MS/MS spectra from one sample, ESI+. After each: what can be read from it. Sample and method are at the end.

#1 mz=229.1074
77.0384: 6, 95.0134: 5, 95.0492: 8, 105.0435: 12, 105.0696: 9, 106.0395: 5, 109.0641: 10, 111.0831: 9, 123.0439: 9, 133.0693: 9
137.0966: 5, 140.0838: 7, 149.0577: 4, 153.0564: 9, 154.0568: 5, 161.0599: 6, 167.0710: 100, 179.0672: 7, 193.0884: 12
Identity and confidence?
Likely formula C11H16O5 ([M+H]+, ion C11H17O5+). Likely class: Pyrans. RT 87 s.
Ranked candidates for C11H16O5 [M+H]+: chlamydospordiol, COc1cc(=O)oc(C(C)C(C)O)c1CO, p=0.14; COc1cc(=O)oc(C)c1C(O)CC(C)O (in silico), p=0.03; not listed, p=0.83
Peaks: 77.0384 = C6H5+; 95.0134 = C5H3O2+; 95.0492 = C6H7O+; 105.0696 = C8H9+; 109.0641 = C7H9O+; 123.0439 = C7H7O2+; 137.0966 = C9H13O+ (loss of C2H4O4); 153.0564 = C8H9O3+ (loss of C3H8O2); 161.0599 = C10H9O2+ (loss of CH8O3); 167.0710 = C9H11O3+ (loss of C2H6O2)

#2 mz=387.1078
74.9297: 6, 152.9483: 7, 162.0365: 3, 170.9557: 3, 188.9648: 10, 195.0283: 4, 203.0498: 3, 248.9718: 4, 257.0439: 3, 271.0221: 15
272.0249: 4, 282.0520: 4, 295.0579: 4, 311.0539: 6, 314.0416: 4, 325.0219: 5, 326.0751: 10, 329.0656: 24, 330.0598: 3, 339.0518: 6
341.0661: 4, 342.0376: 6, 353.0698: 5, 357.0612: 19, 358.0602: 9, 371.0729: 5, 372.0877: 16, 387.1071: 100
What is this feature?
Likely formula C20H18O8 ([M+H]+, ion C20H19O8+). RT 187 s.
Ranked candidates for C20H18O8 [M+H]+: Irisflorentin, COc1cc(-c2coc3cc4c(c(OC)c3c2=O)OCO4)cc(OC)c1OC, p=0.25; 5,3',4',5'-Tetramethoxy-6,7-methylenedioxyflavone, COc1cc(-c2cc(=O)c3c(OC)c4c(cc3o2)OCO4)cc(OC)c1OC, p=0.04; not listed, p=0.71
Peaks: 195.0283 = C9H7O5+; 257.0439 = C14H9O5+; 295.0579 = C17H11O5+ (loss of C3H8O3); 311.0539 = C17H11O6+ (loss of C3H8O2); 329.0656 = C17H13O7+ (loss of C3H6O); 339.0518 = C18H11O7+ (loss of C2H8O); 341.0661 = C18H13O7+ (loss of C2H6O); 353.0698 = C19H13O7+ (loss of CH6O); 357.0612 = C18H13O8+ (loss of C2H6); 371.0729 = C19H15O8+ (loss of CH4); 387.1071 = C20H19O8+ (precursor)

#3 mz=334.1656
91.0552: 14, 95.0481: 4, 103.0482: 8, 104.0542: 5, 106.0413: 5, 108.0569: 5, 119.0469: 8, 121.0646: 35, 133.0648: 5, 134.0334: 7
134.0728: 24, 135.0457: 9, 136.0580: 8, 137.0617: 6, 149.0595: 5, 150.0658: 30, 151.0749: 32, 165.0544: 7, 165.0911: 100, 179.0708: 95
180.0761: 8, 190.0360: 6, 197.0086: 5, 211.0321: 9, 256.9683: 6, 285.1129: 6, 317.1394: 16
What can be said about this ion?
The ion is C18H24NO5+. RT 217 s.
Peaks: 91.0552 = C7H7+; 95.0481 = C6H7O+; 121.0646 = C8H9O+; 133.0648 = C9H9O+; 135.0457 = C8H7O2+; 149.0595 = C9H9O2+; 151.0749 = C9H11O2+; 165.0544 = C9H9O3+; 165.0911 = C10H13O2+; 179.0708 = C10H11O3+; 285.1129 = C17H17O4+ (loss of CH7NO); 317.1394 = C18H21O5+ (loss of NH3)

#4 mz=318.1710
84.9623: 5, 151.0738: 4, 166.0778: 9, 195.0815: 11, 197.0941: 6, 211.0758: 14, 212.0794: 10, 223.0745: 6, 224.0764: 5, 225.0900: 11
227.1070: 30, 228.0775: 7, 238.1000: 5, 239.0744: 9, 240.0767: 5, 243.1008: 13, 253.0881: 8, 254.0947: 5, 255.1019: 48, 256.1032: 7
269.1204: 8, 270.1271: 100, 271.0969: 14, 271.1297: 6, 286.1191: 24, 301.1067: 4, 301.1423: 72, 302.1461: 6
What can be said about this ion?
The ion is C18H24NO4+. Likely class: Phenanthrenes and derivatives. RT 219 s.
Peaks: 151.0738 = C9H11O2+; 197.0941 = C14H13O+; 223.0745 = C15H11O2+ (loss of C3H13NO2); 225.0900 = C15H13O2+ (loss of C3H11NO2); 227.1070 = C15H15O2+ (loss of C3H9NO2); 243.1008 = C15H15O3+ (loss of C3H9NO); 255.1019 = C16H15O3+ (loss of C2H9NO); 269.1204 = C17H17O3+ (loss of CH7NO); 301.1423 = C18H21O4+ (loss of NH3)

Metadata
MS platform: Maxis II HD Bruker q-TOF
Study design: A spectral library of natural product standards from the NIH NGC collection, analysed by untargeted LC-MS/MS in positive ionization mode. Each run is a pooled well of pure compounds from a 96-well plate, so there are no experimental groups to compare.
Sample: run type: standard; material: 6-(3-hydroxybutan-2-yl)-5-(hydroxymethyl)-4-methoxypyran-2-one
Data set: NIH NGC Natural Products 2406 Standards analyzed by untargeted LC-MS/MS in positive ionization mode - part 1
Tags: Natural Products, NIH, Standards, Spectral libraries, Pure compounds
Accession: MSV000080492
